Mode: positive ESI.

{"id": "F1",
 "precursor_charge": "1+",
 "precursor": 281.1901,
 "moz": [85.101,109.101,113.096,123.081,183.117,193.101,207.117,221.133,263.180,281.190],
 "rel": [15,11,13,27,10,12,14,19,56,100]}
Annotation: Composition C20H25O+; not identified further. (p = 1.00). It comes off at 9.2 min.
Peak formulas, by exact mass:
  281.190 C20H25O+ (precursor)
  263.180 C20H23+
  221.133 C17H17+
  207.117 C16H15+
  193.101 C15H13+
  183.117 C14H15+
  113.096 C7H13O+
  109.101 C8H13+
  85.101 C6H13+

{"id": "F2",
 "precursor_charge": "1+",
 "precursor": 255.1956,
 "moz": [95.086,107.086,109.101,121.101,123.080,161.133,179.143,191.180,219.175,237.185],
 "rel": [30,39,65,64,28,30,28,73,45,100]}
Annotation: Composition C15H27O3+; not identified further. (p = 1.00). It comes off at 9.2 min.
Peak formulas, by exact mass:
  237.185 C15H25O2+
  219.175 C15H23O+
  191.180 C14H23+
  179.143 C12H19O+
  161.133 C12H17+
  109.101 C8H13+
  107.086 C8H11+
  95.086 C7H11+

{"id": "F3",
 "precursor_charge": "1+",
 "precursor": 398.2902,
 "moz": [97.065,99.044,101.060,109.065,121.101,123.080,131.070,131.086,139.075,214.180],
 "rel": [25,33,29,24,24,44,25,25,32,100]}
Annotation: Composition C22H40NO5+; not identified further. (p = 0.99). It comes off at 9.2 min.
Peak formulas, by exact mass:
  214.180 C12H24NO2+
  139.075 C8H11O2+
  131.086 C10H11+
  131.070 C6H11O3+
  109.065 C7H9O+
  101.060 C5H9O2+
  99.044 C5H7O2+
  97.065 C6H9O+

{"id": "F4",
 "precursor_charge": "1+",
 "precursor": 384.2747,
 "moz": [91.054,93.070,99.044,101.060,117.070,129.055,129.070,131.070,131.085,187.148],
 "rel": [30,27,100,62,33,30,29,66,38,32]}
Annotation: Composition C21H38NO5+; not identified further. (p = 0.99). It comes off at 9.2 min.
Peak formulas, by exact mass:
  187.148 C14H19+
  131.085 C10H11+
  131.070 C6H11O3+
  129.070 C10H9+
  129.055 C6H9O3+
  117.070 C9H9+
  101.060 C5H9O2+
  99.044 C5H7O2+
  93.070 C7H9+
  91.054 C7H7+

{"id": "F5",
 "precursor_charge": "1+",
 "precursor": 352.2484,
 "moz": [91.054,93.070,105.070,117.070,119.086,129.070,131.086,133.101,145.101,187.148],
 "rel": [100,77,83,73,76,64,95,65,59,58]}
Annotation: C20H34NO4+; most likely C20H30O4 as [M+NH4]+. No structure assigned. (p = 0.95). It comes off at 9.2 min.
Peak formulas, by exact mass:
  187.148 C14H19+
  145.101 C11H13+
  131.086 C10H11+
  129.070 C10H9+
  119.086 C9H11+
  117.070 C9H9+
  105.070 C8H9+
  93.070 C7H9+
  91.054 C7H7+

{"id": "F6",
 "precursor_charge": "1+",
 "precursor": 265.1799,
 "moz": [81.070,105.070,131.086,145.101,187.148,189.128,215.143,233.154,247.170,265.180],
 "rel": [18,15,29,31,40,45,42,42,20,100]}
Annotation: Composition C16H25O3+; not identified further. (p = 1.00). It comes off at 9.2 min.
Peak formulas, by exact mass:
  265.180 C16H25O3+ (precursor)
  247.170 C16H23O2+
  233.154 C15H21O2+
  215.143 C15H19O+
  189.128 C13H17O+
  187.148 C14H19+
  145.101 C11H13+
  131.086 C10H11+
  105.070 C8H9+
  81.070 C6H9+

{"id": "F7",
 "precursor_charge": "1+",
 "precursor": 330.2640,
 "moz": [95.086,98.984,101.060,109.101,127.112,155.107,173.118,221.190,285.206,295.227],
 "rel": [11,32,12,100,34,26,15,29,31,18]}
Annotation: C18H36NO4+; most likely C18H32O4 as [M+NH4]+. No structure assigned. (p = 0.96). It comes off at 9.2 min.
Peak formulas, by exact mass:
  295.227 C18H31O3+
  285.206 C16H29O4+
  221.190 C15H25O+
  173.118 C9H17O3+
  155.107 C9H15O2+
  127.112 C8H15O+
  109.101 C8H13+
  101.060 C5H9O2+
  95.086 C7H11+

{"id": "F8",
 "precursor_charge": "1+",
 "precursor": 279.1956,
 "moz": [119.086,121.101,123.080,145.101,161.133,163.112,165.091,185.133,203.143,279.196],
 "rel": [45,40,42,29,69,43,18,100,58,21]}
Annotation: Composition C17H27O3+; not identified further. (p = 1.00). It comes off at 9.2 min.
Peak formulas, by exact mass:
  279.196 C17H27O3+ (precursor)
  203.143 C14H19O+
  185.133 C14H17+
  165.091 C10H13O2+
  163.112 C11H15O+
  161.133 C12H17+
  145.101 C11H13+
  119.086 C9H11+

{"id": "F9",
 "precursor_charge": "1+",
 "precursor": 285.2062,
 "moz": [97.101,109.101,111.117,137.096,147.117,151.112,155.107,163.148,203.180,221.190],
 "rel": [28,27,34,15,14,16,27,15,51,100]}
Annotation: Composition C16H29O4+; not identified further. (p = 0.99) Co-elutes with F7, which gives this ion as a fragment: possibly formed in the source. It comes off at 9.2 min.
Peak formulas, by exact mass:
  221.190 C15H25O+
  203.180 C15H23+
  163.148 C12H19+
  155.107 C9H15O2+
  151.112 C10H15O+
  147.117 C11H15+
  111.117 C8H15+
  109.101 C8H13+
  97.101 C7H13+

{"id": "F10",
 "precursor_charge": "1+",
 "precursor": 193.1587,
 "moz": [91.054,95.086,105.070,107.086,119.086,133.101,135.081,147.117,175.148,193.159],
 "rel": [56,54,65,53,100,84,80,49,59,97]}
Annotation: Composition C13H21O+; not identified further. May be an in-source fragment. (p = 1.00). It comes off at 9.2 min.
Peak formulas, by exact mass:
  193.159 C13H21O+ (precursor)
  175.148 C13H19+
  147.117 C11H15+
  135.081 C9H11O+
  119.086 C9H11+
  107.086 C8H11+
  105.070 C8H9+
  95.086 C7H11+
  91.054 C7H7+

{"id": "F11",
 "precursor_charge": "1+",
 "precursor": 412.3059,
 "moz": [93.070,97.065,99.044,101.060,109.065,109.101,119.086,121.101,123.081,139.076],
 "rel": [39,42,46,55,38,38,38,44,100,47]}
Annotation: Composition C23H42NO5+; not identified further. (p = 0.91). It comes off at 9.2 min.
Peak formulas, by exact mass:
  139.076 C8H11O2+
  119.086 C9H11+
  109.101 C8H13+
  109.065 C7H9O+
  101.060 C5H9O2+
  99.044 C5H7O2+
  97.065 C6H9O+
  93.070 C7H9+

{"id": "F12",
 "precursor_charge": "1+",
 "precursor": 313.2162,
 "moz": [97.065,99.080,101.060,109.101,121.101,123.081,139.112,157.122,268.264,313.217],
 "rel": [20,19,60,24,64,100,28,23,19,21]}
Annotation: Composition C21H29O2+; not identified further. (p = 0.99). It comes off at 9.2 min.
Peak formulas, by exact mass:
  313.217 C21H29O2+ (precursor)
  157.122 C9H17O2+
  139.112 C9H15O+
  109.101 C8H13+
  101.060 C5H9O2+
  99.080 C6H11O+
  97.065 C6H9O+

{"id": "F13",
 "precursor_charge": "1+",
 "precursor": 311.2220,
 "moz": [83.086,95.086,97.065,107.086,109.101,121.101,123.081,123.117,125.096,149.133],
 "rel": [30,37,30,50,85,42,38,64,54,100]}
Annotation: Composition C18H31O4+; not identified further. (p = 1.00). It comes off at 9.3 min.
Peak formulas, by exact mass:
  149.133 C11H17+
  125.096 C8H13O+
  123.117 C9H15+
  109.101 C8H13+
  107.086 C8H11+
  97.065 C6H9O+
  95.086 C7H11+
  83.086 C6H11+

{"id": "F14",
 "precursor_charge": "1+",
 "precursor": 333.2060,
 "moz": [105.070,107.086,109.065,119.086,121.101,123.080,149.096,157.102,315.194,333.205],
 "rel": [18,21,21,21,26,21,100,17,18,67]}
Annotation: Composition C20H29O4+; not identified further. (p = 1.00). It comes off at 9.3 min.
Peak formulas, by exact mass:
  333.205 C20H29O4+ (precursor)
  157.102 C12H13+
  149.096 C10H13O+
  119.086 C9H11+
  109.065 C7H9O+
  107.086 C8H11+
  105.070 C8H9+

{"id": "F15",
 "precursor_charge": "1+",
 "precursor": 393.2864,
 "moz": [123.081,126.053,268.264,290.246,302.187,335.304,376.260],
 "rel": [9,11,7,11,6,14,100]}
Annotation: C21H37N4O3+ fits the precursor and fragments; [M+H]+ of C21H36N4O3. Structure not assigned. It comes off at 9.4 min.
Peak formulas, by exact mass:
  376.260 C21H34N3O3+
  290.246 C17H30N4+•
  268.264 C17H34NO+

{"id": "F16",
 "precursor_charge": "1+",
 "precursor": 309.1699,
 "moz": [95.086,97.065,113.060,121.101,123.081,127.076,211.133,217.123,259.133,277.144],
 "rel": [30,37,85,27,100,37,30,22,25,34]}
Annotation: Best ion formula, uncertain: C17H25O5+. (p = 0.88). It comes off at 9.4 min.
Peak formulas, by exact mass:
  277.144 C16H21O4+
  259.133 C16H19O3+
  217.123 C14H17O2+
  211.133 C12H19O3+
  127.076 C7H11O2+
  113.060 C6H9O2+
  97.065 C6H9O+
  95.086 C7H11+

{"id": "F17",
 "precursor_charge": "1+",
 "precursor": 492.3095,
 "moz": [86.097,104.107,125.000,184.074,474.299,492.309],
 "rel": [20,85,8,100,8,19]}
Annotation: lysophosphatidylcholine; LPC 16:2; C24H46NO7P; [M+H]+. It comes off at 9.4 min.
Peak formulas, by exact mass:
  492.309 C24H47NO7P+ (precursor)
  474.299 C24H45NO6P+
  184.074 C5H15NO4P+
  125.000 C2H6O4P+
  104.107 C5H14NO+
  86.097 C5H12N+

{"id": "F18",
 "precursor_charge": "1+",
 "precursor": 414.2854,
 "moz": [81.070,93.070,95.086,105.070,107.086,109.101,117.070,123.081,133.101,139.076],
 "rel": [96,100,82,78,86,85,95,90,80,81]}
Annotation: Composition C22H40NO6+; not identified further. (p = 1.00). It comes off at 9.4 min.
Peak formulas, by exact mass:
  139.076 C8H11O2+
  117.070 C9H9+
  109.101 C8H13+
  107.086 C8H11+
  105.070 C8H9+
  95.086 C7H11+
  93.070 C7H9+
  81.070 C6H9+

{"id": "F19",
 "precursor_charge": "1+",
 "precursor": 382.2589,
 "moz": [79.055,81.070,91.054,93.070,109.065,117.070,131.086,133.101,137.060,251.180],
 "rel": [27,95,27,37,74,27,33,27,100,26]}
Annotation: C21H36NO5+; most likely C21H32O5 as [M+NH4]+. No structure assigned. (p = 0.93). It comes off at 9.4 min.
Peak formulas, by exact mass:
  251.180 C19H23+
  137.060 C8H9O2+
  131.086 C10H11+
  117.070 C9H9+
  109.065 C7H9O+
  93.070 C7H9+
  91.054 C7H7+
  81.070 C6H9+
  79.055 C6H7+

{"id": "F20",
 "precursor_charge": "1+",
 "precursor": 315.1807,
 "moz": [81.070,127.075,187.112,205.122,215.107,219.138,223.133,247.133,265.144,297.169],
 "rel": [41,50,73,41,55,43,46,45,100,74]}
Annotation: C16H27O6+; most likely C16H26O6 as [M+H]+. No structure assigned. (p = 0.91). It comes off at 9.4 min.
Peak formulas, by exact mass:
  265.144 C15H21O4+
  247.133 C15H19O3+
  223.133 C13H19O3+
  219.138 C14H19O2+
  215.107 C14H15O2+
  205.122 C13H17O2+
  187.112 C13H15O+
  127.075 C7H11O2+
  81.070 C6H9+

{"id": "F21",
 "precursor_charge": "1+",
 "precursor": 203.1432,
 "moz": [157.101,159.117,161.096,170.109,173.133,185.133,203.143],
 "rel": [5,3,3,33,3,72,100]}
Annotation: Composition C14H19O+; not identified further. (p = 1.00). It comes off at 9.4 min.
Peak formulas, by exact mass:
  203.143 C14H19O+ (precursor)
  185.133 C14H17+
  173.133 C13H17+
  170.109 C13H14+•
  161.096 C11H13O+
  159.117 C12H15+
  157.101 C12H13+

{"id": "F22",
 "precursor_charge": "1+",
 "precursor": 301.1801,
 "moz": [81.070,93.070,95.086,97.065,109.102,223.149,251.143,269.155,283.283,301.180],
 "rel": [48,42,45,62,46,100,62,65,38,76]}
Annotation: Composition C19H25O3+; not identified further. (p = 1.00). It comes off at 9.4 min.
Peak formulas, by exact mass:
  301.180 C19H25O3+ (precursor)
  269.155 C18H21O2+
  251.143 C18H19O+
  223.149 C17H19+
  109.102 C8H13+
  97.065 C6H9O+
  95.086 C7H11+
  93.070 C7H9+
  81.070 C6H9+

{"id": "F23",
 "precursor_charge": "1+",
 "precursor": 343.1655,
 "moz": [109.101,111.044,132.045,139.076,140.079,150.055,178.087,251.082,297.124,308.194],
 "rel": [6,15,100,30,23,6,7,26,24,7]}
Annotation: C19H23N2O4+; most likely C19H22N2O4 as [M+H]+. No structure assigned. Class: Benzene and substituted derivatives. (p = 0.92). It comes off at 9.4 min.
Chance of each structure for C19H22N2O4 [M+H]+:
  0.08 CCOC(=O)Nc1ccccc1Cc1ccccc1NC(=O)OCC
  0.07 CCOC(=O)Nc1ccc(Cc2ccc(NC(=O)OCC)cc2)cc1
  0.85 not listed
Peak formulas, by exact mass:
  297.124 C17H17N2O3+
  178.087 C10H12NO2+
  150.055 C8H8NO2+
  139.076 C8H11O2+
  132.045 C8H6NO+
  111.044 C6H7O2+
  109.101 C8H13+

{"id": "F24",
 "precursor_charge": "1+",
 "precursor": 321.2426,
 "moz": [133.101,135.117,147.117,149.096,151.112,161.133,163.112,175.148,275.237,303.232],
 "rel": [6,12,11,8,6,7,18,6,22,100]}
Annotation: C20H33O3+; most likely C20H32O3 as [M+H]+. No structure assigned. (p = 0.90). It comes off at 9.5 min.
Chance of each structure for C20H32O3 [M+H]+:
  0.44 12,15-Epoxy-13,14-dimethyloctadeca-12,14,16-trienoic acid, CC=Cc1oc(CCCCCCCCCCC(=O)O)c(C)c1C
  0.06 6-Oxocativic acid, CC1=CC(=O)C2C(C)(C)CCCC2(C)C1CCC(C)CC(=O)O
  0.50 not listed
Peak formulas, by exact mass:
  303.232 C20H31O2+
  275.237 C19H31O+
  175.148 C13H19+
  163.112 C11H15O+
  161.133 C12H17+
  151.112 C10H15O+
  149.096 C10H13O+
  147.117 C11H15+
  135.117 C10H15+

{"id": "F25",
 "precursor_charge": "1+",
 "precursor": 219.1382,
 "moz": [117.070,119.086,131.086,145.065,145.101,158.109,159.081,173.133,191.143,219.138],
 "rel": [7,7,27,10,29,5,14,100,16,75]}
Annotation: Composition C14H19O2+; not identified further. (p = 1.00) May be an in-source fragment of F20. It comes off at 9.5 min.
Peak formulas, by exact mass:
  219.138 C14H19O2+ (precursor)
  191.143 C13H19O+
  173.133 C13H17+
  159.081 C11H11O+
  145.101 C11H13+
  145.065 C10H9O+
  131.086 C10H11+
  119.086 C9H11+
  117.070 C9H9+

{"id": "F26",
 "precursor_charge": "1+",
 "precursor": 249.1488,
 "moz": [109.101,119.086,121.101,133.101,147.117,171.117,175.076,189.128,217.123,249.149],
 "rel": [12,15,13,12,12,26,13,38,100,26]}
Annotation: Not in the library, but it fragments like a known compound (CC1C(=O)OC2C1CCC1(C)C(=O)C(=O)C(O)C(C)C21) offset by -31.9898 = -O2. That gives C15H20O3 ([M+H]+). The formula is firmer than the structure. It comes off at 9.5 min.
Peak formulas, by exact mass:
  249.149 C15H21O3+ (precursor)
  217.123 C14H17O2+
  189.128 C13H17O+
  175.076 C11H11O2+
  171.117 C13H15+
  147.117 C11H15+
  119.086 C9H11+

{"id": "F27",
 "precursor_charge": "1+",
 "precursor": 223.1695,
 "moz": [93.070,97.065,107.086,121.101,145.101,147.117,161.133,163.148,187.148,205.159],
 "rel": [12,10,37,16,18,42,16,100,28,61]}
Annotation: Composition C14H23O2+; not identified further. (p = 1.00). It comes off at 9.5 min.
Peak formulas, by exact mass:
  205.159 C14H21O+
  187.148 C14H19+
  163.148 C12H19+
  161.133 C12H17+
  147.117 C11H15+
  145.101 C11H13+
  107.086 C8H11+
  97.065 C6H9O+
  93.070 C7H9+

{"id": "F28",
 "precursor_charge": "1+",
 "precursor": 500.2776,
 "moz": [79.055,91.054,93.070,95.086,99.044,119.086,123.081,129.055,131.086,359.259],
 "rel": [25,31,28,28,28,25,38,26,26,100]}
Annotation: [M+H]+ of LPE 20:5, C25H42NO7P (rule-based lipid annotation). It comes off at 9.5 min.
Peak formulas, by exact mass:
  359.259 C23H35O3+
  131.086 C10H11+
  129.055 C6H9O3+
  119.086 C9H11+
  99.044 C5H7O2+
  95.086 C7H11+
  93.070 C7H9+
  91.054 C7H7+
  79.055 C6H7+

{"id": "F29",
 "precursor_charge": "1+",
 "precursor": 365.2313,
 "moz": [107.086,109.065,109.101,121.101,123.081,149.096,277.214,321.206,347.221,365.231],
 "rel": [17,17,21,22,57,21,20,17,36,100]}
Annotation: Formula C21H32O5 ([M+H]+), rings plus double bonds: 6. No structure assigned. It comes off at 9.5 min.
Peak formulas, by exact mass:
  365.231 C21H33O5+ (precursor)
  347.221 C21H31O4+
  321.206 C19H29O4+
  149.096 C10H13O+
  109.101 C8H13+
  109.065 C7H9O+
  107.086 C8H11+

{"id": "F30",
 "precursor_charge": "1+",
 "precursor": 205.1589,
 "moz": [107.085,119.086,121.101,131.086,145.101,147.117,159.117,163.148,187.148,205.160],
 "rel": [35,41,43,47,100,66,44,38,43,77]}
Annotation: Composition C14H21O+; not identified further. (p = 1.00) May be an in-source fragment of F27. It comes off at 9.5 min.
Peak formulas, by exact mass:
  205.160 C14H21O+ (precursor)
  187.148 C14H19+
  163.148 C12H19+
  159.117 C12H15+
  147.117 C11H15+
  145.101 C11H13+
  131.086 C10H11+
  119.086 C9H11+
  107.085 C8H11+

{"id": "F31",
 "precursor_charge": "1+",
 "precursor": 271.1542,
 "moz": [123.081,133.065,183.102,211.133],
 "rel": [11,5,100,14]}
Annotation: Composition C14H23O5+; not identified further. (p = 0.99). It comes off at 9.5 min.
Peak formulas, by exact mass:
  211.133 C12H19O3+
  183.102 C10H15O3+
  133.065 C9H9O+

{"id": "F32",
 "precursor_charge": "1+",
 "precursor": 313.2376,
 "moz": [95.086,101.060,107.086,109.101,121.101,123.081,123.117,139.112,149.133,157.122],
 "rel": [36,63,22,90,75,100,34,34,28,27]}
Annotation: Best ion formula, uncertain: C18H33O4+. (p = 0.79). It comes off at 9.5 min.
Peak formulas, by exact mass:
  157.122 C9H17O2+
  149.133 C11H17+
  139.112 C9H15O+
  123.117 C9H15+
  109.101 C8H13+
  107.086 C8H11+
  101.060 C5H9O2+
  95.086 C7H11+

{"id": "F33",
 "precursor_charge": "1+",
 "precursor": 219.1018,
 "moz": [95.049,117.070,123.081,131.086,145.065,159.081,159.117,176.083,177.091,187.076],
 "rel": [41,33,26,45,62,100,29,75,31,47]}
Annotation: Composition C13H15O3+; not identified further. (p = 1.00). It comes off at 9.5 min.
Peak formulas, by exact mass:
  187.076 C12H11O2+
  177.091 C11H13O2+
  176.083 C11H12O2+•
  159.081 C11H11O+
  145.065 C10H9O+
  131.086 C10H11+
  117.070 C9H9+
  95.049 C6H7O+

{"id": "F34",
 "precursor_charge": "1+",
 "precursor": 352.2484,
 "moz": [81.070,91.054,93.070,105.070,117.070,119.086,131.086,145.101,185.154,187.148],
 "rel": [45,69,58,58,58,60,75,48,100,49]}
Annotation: C20H34NO4+; most likely C20H30O4 as [M+NH4]+. No structure assigned. (p = 0.94). It comes off at 9.6 min.
Peak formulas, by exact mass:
  187.148 C14H19+
  185.154 C11H21O2+
  145.101 C11H13+
  131.086 C10H11+
  119.086 C9H11+
  117.070 C9H9+
  105.070 C8H9+
  93.070 C7H9+
  91.054 C7H7+
  81.070 C6H9+

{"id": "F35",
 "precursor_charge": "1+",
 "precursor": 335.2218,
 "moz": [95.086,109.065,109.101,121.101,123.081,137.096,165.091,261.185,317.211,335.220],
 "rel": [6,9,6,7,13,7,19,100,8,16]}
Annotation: Composition C20H31O4+; not identified further. (p = 1.00). It comes off at 9.6 min.
Peak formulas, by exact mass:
  335.220 C20H31O4+ (precursor)
  317.211 C20H29O3+
  261.185 C17H25O2+
  165.091 C10H13O2+
  109.101 C8H13+
  109.065 C7H9O+
  95.086 C7H11+

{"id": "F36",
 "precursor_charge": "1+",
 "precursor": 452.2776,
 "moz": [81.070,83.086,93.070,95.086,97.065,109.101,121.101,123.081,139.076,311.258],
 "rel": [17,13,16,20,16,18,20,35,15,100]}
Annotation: [M+H]+ of LPE 16:1, C21H42NO7P (rule-based lipid annotation). It comes off at 9.6 min.
Peak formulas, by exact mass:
  311.258 C19H35O3+
  139.076 C8H11O2+
  109.101 C8H13+
  97.065 C6H9O+
  95.086 C7H11+
  93.070 C7H9+
  83.086 C6H11+
  81.070 C6H9+

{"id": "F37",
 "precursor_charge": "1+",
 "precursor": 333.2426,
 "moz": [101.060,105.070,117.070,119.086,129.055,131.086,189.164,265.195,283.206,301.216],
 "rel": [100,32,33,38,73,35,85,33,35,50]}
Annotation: Composition C21H33O3+; not identified further. (p = 1.00). It comes off at 9.6 min.
Peak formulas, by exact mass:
  301.216 C20H29O2+
  283.206 C20H27O+
  265.195 C20H25+
  189.164 C14H21+
  131.086 C10H11+
  129.055 C6H9O3+
  119.086 C9H11+
  117.070 C9H9+
  105.070 C8H9+
  101.060 C5H9O2+

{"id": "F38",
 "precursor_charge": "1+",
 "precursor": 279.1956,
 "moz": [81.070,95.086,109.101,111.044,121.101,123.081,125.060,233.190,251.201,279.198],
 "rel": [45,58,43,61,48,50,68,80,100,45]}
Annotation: Composition C17H27O3+; not identified further. (p = 0.96). It comes off at 9.6 min.
Peak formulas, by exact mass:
  279.198 C17H27O3+ (precursor)
  251.201 C16H27O2+
  233.190 C16H25O+
  125.060 C7H9O2+
  111.044 C6H7O2+
  109.101 C8H13+
  95.086 C7H11+
  81.070 C6H9+

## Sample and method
Sample origin: Pseudo-nitzschia cuspidata
Mass spectrometer: Q Exactive
Method: Q Exactive
Treatment: jasmonic acid
Dataset: 220420 PcuspJA EnvMetabOrbi
